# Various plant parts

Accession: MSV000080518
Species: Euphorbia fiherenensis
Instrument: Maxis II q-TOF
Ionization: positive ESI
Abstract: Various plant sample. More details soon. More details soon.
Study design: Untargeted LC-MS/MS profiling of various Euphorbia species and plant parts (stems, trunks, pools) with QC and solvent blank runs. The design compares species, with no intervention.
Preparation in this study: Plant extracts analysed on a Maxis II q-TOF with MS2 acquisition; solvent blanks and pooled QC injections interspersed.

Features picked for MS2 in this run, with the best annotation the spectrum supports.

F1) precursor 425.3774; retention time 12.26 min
(81.0711 4%) [C6H9+]
(95.0857 8%) [C7H11+]
(109.1012 18%) [C8H13+]
(121.1016 4%)
(123.1170 26%)
(133.1005 5%) [C10H13+]
(135.1172 6%)
(137.1333 7%) [C10H17+]
(159.1169 4%) [C12H15+]
(163.1478 4%)
(179.1790 9%) [C13H23+]
(203.1791 5%)
(205.1945 4%) [C15H25+]
(215.1793 11%) [C16H23+]
(217.1942 5%) [C16H25+]
(227.1777 7%) [C17H23+]
(229.1942 44%) [C17H25+]
(230.1979 5%)
(233.1889 4%) [C16H25O+]
(241.1937 20%) [C18H25+]
(245.1887 7%) [C17H25O+]
(247.2049 66%) [C17H27O+]
(248.2087 7%)
(255.2096 6%) [C19H27+]
(257.2240 5%) [C19H29+]
(259.2046 43%) [C18H27O+]
(260.2058 6%)
(269.2251 5%) [C20H29+]
(273.2191 8%) [C19H29O+]
(283.2416 8%) [C21H31+]
(301.2504 7%) [C21H33O+]
(325.2882 4%) [C24H37+]
(343.2999 4%) [C24H39O+]
(407.3660 29%) [C30H47+]
(408.3680 8%)
(425.3766 100%) [C30H49O+ (precursor)]
Interpretation: The ion is C30H49O+. Estimated probability 1.00.

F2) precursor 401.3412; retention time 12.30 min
(85.0652 12%) [C5H9O+]
(95.0858 5%) [C7H11+]
(107.0857 6%) [C8H11+]
(109.1011 26%) [C8H13+]
(119.0857 9%) [C9H11+]
(121.1031 7%)
(123.1171 6%)
(135.1165 7%)
(137.1346 9%)
(147.1154 6%) [C11H15+]
(149.1358 6%)
(161.1317 11%)
(163.1490 10%)
(175.1473 16%) [C13H19+]
(179.1433 8%) [C12H19O+]
(187.1503 9%)
(189.1644 7%)
(191.1777 11%)
(193.1607 5%)
(203.1782 5%)
(207.1732 11%) [C14H23O+]
(215.1821 10%)
(227.1781 7%) [C17H23+]
(229.1940 32%) [C17H25+]
(241.1945 13%) [C18H25+]
(245.1892 11%) [C17H25O+]
(247.2054 47%) [C17H27O+]
(248.2071 7%)
(259.2041 23%) [C18H27O+]
(283.2422 9%) [C21H31+]
(301.2497 7%) [C21H33O+]
(365.3267 10%)
(383.3291 53%) [C27H43O+]
(384.3338 14%)
(385.3065 6%) [C26H41O2+]
(401.3413 100%) [C27H45O2+ (precursor)]
Interpretation: The ion is C27H45O2+. Estimated probability 0.99.

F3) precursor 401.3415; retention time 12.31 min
(85.0657 16%) [C5H9O+]
(95.0854 13%) [C7H11+]
(109.1010 62%) [C8H13+]
(119.0863 9%) [C9H11+]
(135.1179 11%)
(137.1319 15%) [C10H17+]
(147.1171 10%) [C11H15+]
(159.1173 9%) [C12H15+]
(161.1338 16%)
(163.1467 16%)
(175.1473 13%) [C13H19+]
(179.1434 12%) [C12H19O+]
(181.1564 6%) [C12H21O+]
(189.1657 10%)
(191.1781 12%)
(193.1571 14%) [C13H21O+]
(203.1785 9%)
(207.1720 7%) [C14H23O+]
(215.1772 14%) [C16H23+]
(227.1795 15%) [C17H23+]
(229.1940 50%) [C17H25+]
(230.1983 11%)
(241.1917 16%)
(245.1895 10%) [C17H25O+]
(247.2050 66%) [C17H27O+]
(248.2087 7%)
(255.2114 8%) [C19H27+]
(259.2050 50%) [C18H27O+]
(283.2436 8%) [C21H31+]
(297.2620 8%)
(301.2503 7%) [C21H33O+]
(365.3192 16%) [C27H41+]
(383.3288 69%) [C27H43O+]
(384.3313 11%)
(385.3036 6%)
(401.3430 100%) [C27H45O2+ (precursor)]
Interpretation: The ion is C27H45O2+. Estimated probability 0.97.

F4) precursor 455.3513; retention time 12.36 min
(135.0793 2%)
(191.1800 2%)
(205.1952 2%)
(409.3460 3%) [C29H45O+]
(419.3310 4%) [C30H43O+]
(437.3410 80%) [C30H45O2+]
(438.3442 19%)
(439.3563 14%)
(455.3512 100%) [C30H47O3+ (precursor)]
Interpretation: The ion is C30H47O3+. Estimated probability 1.00.

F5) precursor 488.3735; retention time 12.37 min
(95.0846 4%) [C7H11+]
(109.1029 6%)
(115.0740 4%)
(125.0967 3%)
(149.1318 3%)
(177.1627 5%)
(191.1766 6%)
(205.1958 7%) [C15H25+]
(207.1737 3%)
(215.1861 3%)
(217.1937 4%) [C16H25+]
(219.2102 7%) [C16H27+]
(221.1882 5%) [C15H25O+]
(237.1111 5%) [C13H17O4+]
(247.1721 6%)
(251.1266 7%) [C14H19O4+]
(273.2570 3%)
(293.1714 3%)
(307.1888 6%) [C18H27O4+]
(407.3357 4%)
(411.3257 5%) [C28H43O2+]
(413.2974 3%)
(425.3391 5%) [C29H45O2+]
(435.3215 7%) [C30H43O2+]
(437.3398 17%)
(438.3462 7%)
(439.3515 6%)
(443.3460 3%)
(453.3385 48%) [C30H45O3+]
(454.3361 10%) [C29H44NO3+]
(455.3501 6%)
(469.3666 30%)
(470.3716 27%)
(471.3476 100%) [C30H47O4+]
(472.3464 14%) [C29H46NO4+]
(488.3753 34%) [C30H50NO4+ (precursor)]
Interpretation: Ion C30H50NO4+, likely [M+NH4]+ of C30H46O4; structure open. Estimated probability 0.94.

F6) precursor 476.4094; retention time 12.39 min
(95.0855 4%) [C7H11+]
(109.1013 4%) [C8H13+]
(123.1165 3%)
(135.1178 3%)
(149.1315 3%)
(163.1471 4%)
(177.1620 3%)
(189.1638 2%)
(191.1785 11%)
(203.1785 2%)
(205.1952 22%) [C15H25+]
(206.1976 3%)
(219.2107 12%) [C16H27+]
(223.1687 3%)
(229.1957 2%)
(235.1693 10%) [C15H23O2+]
(237.1839 3%)
(247.2042 2%)
(249.1834 3%)
(251.1984 4%) [C16H27O2+]
(299.2715 2%)
(423.3613 7%) [C30H47O+]
(425.3781 5%)
(440.3558 3%)
(441.3721 100%) [C30H49O2+]
(442.3749 21%)
(457.3672 2%)
(458.3703 5%)
(459.3820 8%) [C30H51O3+]
(476.4087 6%) [C30H54NO3+ (precursor)]
Interpretation: The ion is C30H54NO3+. Estimated probability 1.00.

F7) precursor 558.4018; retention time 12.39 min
(81.0694 10%) [C6H9+]
(95.0846 17%) [C7H11+]
(97.1021 19%) [C7H13+]
(109.1011 13%) [C8H13+]
(111.1157 13%) [C8H15+]
(121.1002 15%)
(135.1162 28%)
(137.1328 10%) [C10H17+]
(147.1157 10%) [C11H15+]
(149.0979 8%)
(149.1341 10%)
(151.1484 9%) [C11H19+]
(153.0907 9%) [C9H13O2+]
(163.1116 8%) [C11H15O+]
(163.1494 8%)
(167.1083 19%) [C10H15O2+]
(179.1057 10%) [C11H15O2+]
(179.1808 13%) [C13H23+]
(181.1219 10%) [C11H17O2+]
(191.1802 23%)
(193.1228 10%) [C12H17O2+]
(203.1761 17%)
(205.1893 8%)
(217.1935 12%) [C16H25+]
(265.2183 9%) [C17H29O2+]
(301.2871 44%) [C22H37+]
(302.2923 8%)
(325.2890 10%)
(343.2975 22%)
(361.3068 100%) [C24H41O2+]
(362.3083 10%)
(421.3299 64%) [C26H45O4+]
(422.3330 12%)
(441.3706 16%)
(481.3468 21%) [C28H49O6+]
(524.4097 39%)
Interpretation: Ion C30H56NO8+, likely [M+NH4]+ of C30H52O8; structure open. Estimated probability 0.97.

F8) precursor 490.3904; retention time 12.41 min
(95.0849 4%)
(109.1007 10%) [C8H13+]
(121.1016 6%)
(123.1183 4%)
(163.1489 3%)
(167.1071 6%) [C10H15O2+]
(171.1025 5%) [C9H15O3+]
(177.1719 3%)
(191.1752 5%)
(205.1976 12%)
(217.1398 3%)
(217.1900 3%)
(219.2064 3%)
(247.2095 4%)
(249.1826 3%)
(303.3017 3%)
(313.2736 3%)
(367.2987 4%)
(385.2993 3%)
(395.3516 4%)
(421.3421 3%)
(423.3564 5%)
(427.3549 100%) [C29H47O2+]
(428.3604 27%)
(437.3390 9%) [C30H45O2+]
(438.3424 3%)
(439.3550 6%)
(441.3711 8%)
(455.3533 73%) [C30H47O3+]
(456.3525 7%)
(456.3889 4%)
(471.3748 3%)
(472.3469 13%)
(472.3854 5%)
(473.3610 58%) [C30H49O4+]
(474.3613 11%) [C29H48NO4+]
Interpretation: Ion C30H52NO4+, likely [M+NH4]+ of C30H48O4; structure open. Estimated probability 0.96.

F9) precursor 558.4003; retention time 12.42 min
(81.0690 8%) [C6H9+]
(93.0698 7%) [C7H9+]
(95.0840 9%) [C7H11+]
(109.1005 10%) [C8H13+]
(119.0856 7%) [C9H11+]
(121.1008 11%)
(123.1171 9%)
(133.1012 6%) [C10H13+]
(135.1182 13%)
(137.1348 6%)
(149.1304 7%)
(153.0909 10%) [C9H13O2+]
(161.1318 6%)
(167.1073 11%) [C10H15O2+]
(175.1482 8%) [C13H19+]
(191.1774 18%)
(193.1236 7%) [C12H17O2+]
(193.1928 7%) [C14H25+]
(203.1779 9%)
(205.1948 7%) [C15H25+]
(207.2089 6%) [C15H27+]
(217.1919 8%)
(275.2712 7%) [C20H35+]
(279.2297 7%) [C18H31O2+]
(301.2872 46%) [C22H37+]
(302.2930 6%)
(315.3066 7%) [C23H39+]
(325.2878 12%)
(343.2975 25%)
(361.3078 100%) [C24H41O2+]
(362.3129 17%)
(421.3305 59%) [C26H45O4+]
(422.3274 8%) [C25H44NO4+]
(441.3684 8%)
(481.3519 24%) [C28H49O6+]
(524.4082 26%)
Interpretation: Ion C30H56NO8+, likely [M+NH4]+ of C30H52O8; structure open. Estimated probability 0.98.

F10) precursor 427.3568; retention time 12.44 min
(95.0853 13%) [C7H11+]
(109.1007 14%) [C8H13+]
(121.1021 6%)
(127.1118 5%) [C8H15O+]
(133.1011 5%) [C10H13+]
(137.1326 8%) [C10H17+]
(149.1332 7%)
(151.1478 6%) [C11H19+]
(161.1318 6%)
(163.1478 7%)
(177.1632 40%)
(187.1471 6%) [C14H19+]
(189.1638 26%)
(191.1794 15%)
(193.1581 9%) [C13H21O+]
(201.1645 14%) [C15H21+]
(203.1786 21%)
(205.1582 10%) [C14H21O+]
(207.1726 8%) [C14H23O+]
(215.1761 5%)
(217.1929 13%) [C16H25+]
(219.1723 6%) [C15H23O+]
(221.1904 5%) [C15H25O+]
(229.1926 5%) [C17H25+]
(230.1987 4%)
(233.1890 8%) [C16H25O+]
(259.2035 8%) [C18H27O+]
(260.2058 5%)
(285.2193 6%) [C20H29O+]
(299.2368 10%) [C21H31O+]
(313.2505 5%) [C22H33O+]
(315.2679 6%) [C22H35O+]
(391.3340 11%) [C29H43+]
(409.3450 89%) [C29H45O+]
(410.3484 18%)
(427.3558 100%) [C29H47O2+ (precursor)]
Interpretation: The ion is C29H47O2+. Estimated probability 1.00.

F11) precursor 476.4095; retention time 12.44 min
(95.0856 10%) [C7H11+]
(107.0854 5%) [C8H11+]
(109.1005 6%) [C8H13+]
(119.0843 6%) [C9H11+]
(121.1005 8%)
(123.1145 6%)
(135.1168 9%)
(137.1338 5%) [C10H17+]
(147.1155 8%) [C11H15+]
(149.1322 15%)
(161.1324 15%)
(163.1478 14%)
(175.1482 12%) [C13H19+]
(177.1626 6%)
(187.1476 5%) [C14H19+]
(189.1635 14%)
(191.1796 37%)
(201.1652 5%) [C15H21+]
(203.1786 20%)
(205.1937 17%) [C15H25+]
(207.1731 8%) [C14H23O+]
(215.1777 5%) [C16H23+]
(217.1940 11%) [C16H25+]
(219.2080 7%) [C16H27+]
(235.1680 5%) [C15H23O2+]
(423.3595 8%) [C30H47O+]
(425.3779 6%)
(439.3544 13%)
(440.3608 24%)
(441.3711 100%) [C30H49O2+]
(442.3758 19%)
(457.3673 9%)
(458.3697 18%)
(459.3778 33%) [C30H51O3+]
(460.3846 5%)
(476.4060 9%) [C30H54NO3+ (precursor)]
Interpretation: Ion C30H54NO3+, likely [M+NH4]+ of C30H50O3; structure open. Estimated probability 0.97.

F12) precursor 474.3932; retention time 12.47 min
(95.0855 3%)
(109.1003 4%) [C8H13+]
(121.1016 3%)
(123.1164 4%)
(163.1454 5%)
(171.1028 4%)
(177.1643 5%)
(191.1786 7%)
(201.1661 5%)
(203.1800 4%)
(205.1946 9%) [C15H25+]
(209.1559 3%)
(215.1429 4%)
(215.1797 3%)
(217.1579 3%)
(217.1940 4%)
(219.1727 4%) [C15H23O+]
(219.2113 3%)
(233.1520 6%) [C15H21O2+]
(233.1880 7%) [C16H25O+]
(235.1660 3%)
(381.3143 3%)
(403.3333 4%) [C30H43+]
(411.3247 12%) [C28H43O2+]
(411.3576 7%) [C29H47O+]
(421.3445 32%) [C30H45O+]
(422.3476 5%)
(423.3601 3%)
(438.3474 3%)
(439.3553 100%) [C30H47O2+]
(440.3592 17%)
(455.3483 3%)
(456.3549 6%)
(457.3659 93%) [C30H49O3+]
(458.3690 16%)
(474.3908 17%) [C30H52NO3+ (precursor)]
Interpretation: Ion C30H52NO3+, likely [M+NH4]+ of C30H48O3; structure open. Estimated probability 0.97.

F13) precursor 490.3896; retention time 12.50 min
(88.0767 26%) [C4H10NO+]
(95.0852 4%) [C7H11+]
(109.1012 9%) [C8H13+]
(121.1012 5%)
(123.1209 3%)
(141.0913 10%) [C8H13O2+]
(161.1322 3%)
(163.1465 4%)
(173.0787 3%)
(177.1625 6%)
(191.1800 7%)
(203.1791 3%)
(205.1951 12%) [C15H25+]
(217.1965 5%) [C16H25+]
(229.1942 3%)
(231.2074 4%)
(247.2061 8%) [C17H27O+]
(251.1632 4%)
(273.2555 4%)
(383.3327 7%) [C27H43O+]
(395.3299 5%) [C28H43O+]
(413.3410 19%) [C28H45O2+]
(414.3414 4%)
(423.3579 19%)
(424.3618 3%)
(427.3555 32%) [C29H47O2+]
(428.3582 6%)
(437.3433 13%) [C30H45O2+]
(439.3523 6%)
(441.3738 13%)
(455.3511 74%) [C30H47O3+]
(456.3584 18%)
(472.3504 6%)
(473.3613 100%) [C30H49O4+]
(474.3654 15%)
(490.3871 22%) [C30H52NO4+ (precursor)]
Interpretation: Ion formula probably C30H52NO4+. Estimated probability 0.85.

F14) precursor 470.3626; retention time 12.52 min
(109.1005 2%)
(191.1782 2%)
(425.3389 4%) [C29H45O2+]
(435.3258 8%) [C30H43O2+]
(437.3392 4%)
(453.3333 100%) [C30H45O3+]
(454.3382 21%)
(455.3457 3%)
Interpretation: Ion C30H48NO3+, likely [M+NH4]+ of C30H44O3; structure open. Estimated probability 0.94.

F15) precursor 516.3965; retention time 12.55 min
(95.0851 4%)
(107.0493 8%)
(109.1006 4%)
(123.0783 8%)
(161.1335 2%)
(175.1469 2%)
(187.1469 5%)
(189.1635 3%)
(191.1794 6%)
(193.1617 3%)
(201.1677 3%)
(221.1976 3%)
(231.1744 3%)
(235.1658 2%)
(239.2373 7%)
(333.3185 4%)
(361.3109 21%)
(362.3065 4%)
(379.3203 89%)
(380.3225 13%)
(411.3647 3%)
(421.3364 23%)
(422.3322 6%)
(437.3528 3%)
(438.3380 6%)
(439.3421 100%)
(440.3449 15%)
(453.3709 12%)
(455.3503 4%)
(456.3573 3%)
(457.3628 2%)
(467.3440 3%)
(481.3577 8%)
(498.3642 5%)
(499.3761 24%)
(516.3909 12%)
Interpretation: Unassigned.

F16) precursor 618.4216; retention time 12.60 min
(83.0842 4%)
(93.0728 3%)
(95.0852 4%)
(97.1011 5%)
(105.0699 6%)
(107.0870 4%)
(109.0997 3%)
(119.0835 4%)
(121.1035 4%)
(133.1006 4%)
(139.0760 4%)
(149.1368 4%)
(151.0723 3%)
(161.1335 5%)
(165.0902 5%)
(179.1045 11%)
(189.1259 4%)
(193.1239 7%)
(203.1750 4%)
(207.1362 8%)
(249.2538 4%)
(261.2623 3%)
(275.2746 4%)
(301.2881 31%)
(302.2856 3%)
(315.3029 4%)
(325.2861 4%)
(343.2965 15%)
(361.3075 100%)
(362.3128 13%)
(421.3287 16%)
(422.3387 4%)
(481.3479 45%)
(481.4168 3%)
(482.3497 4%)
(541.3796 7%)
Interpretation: Unknown.

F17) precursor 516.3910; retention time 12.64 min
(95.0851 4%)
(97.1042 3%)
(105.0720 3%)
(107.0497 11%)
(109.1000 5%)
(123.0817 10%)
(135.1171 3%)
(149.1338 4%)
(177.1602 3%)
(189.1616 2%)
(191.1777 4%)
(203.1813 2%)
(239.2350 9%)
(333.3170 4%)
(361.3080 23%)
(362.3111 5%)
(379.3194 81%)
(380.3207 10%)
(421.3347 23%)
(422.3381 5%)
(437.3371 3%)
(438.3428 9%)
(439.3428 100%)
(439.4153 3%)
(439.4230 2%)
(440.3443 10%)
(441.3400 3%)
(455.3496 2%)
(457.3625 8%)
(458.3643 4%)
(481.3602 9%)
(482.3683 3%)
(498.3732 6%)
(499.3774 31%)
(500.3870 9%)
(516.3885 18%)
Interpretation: No annotation.

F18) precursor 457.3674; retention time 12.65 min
(95.0853 13%) [C7H11+]
(107.0854 7%) [C8H11+]
(109.1009 16%) [C8H13+]
(121.1002 12%)
(123.1169 9%)
(133.1007 8%) [C10H13+]
(135.1163 10%)
(137.1333 9%) [C10H17+]
(147.1158 6%) [C11H15+]
(149.1316 12%)
(151.1475 6%) [C11H19+]
(163.1490 10%)
(175.1461 7%) [C13H19+]
(177.1630 35%)
(189.1623 13%)
(191.1782 16%)
(201.1611 5%) [C15H21+]
(203.1801 12%)
(205.1959 11%) [C15H25+]
(215.1772 6%) [C16H23+]
(219.1728 10%) [C15H23O+]
(229.1931 7%) [C17H25+]
(233.1887 11%) [C16H25O+]
(247.1644 5%)
(259.2041 5%) [C18H27O+]
(303.3048 7%) [C22H39+]
(345.3124 9%) [C24H41O+]
(363.3244 24%) [C24H43O2+]
(381.3314 7%) [C24H45O3+]
(421.3459 25%) [C30H45O+]
(422.3466 7%)
(423.3597 23%)
(439.3558 100%) [C30H47O2+]
(440.3576 29%)
(441.3678 34%)
(457.3650 80%) [C30H49O3+ (precursor)]
Interpretation: The ion is C30H49O3+. Estimated probability 1.00.
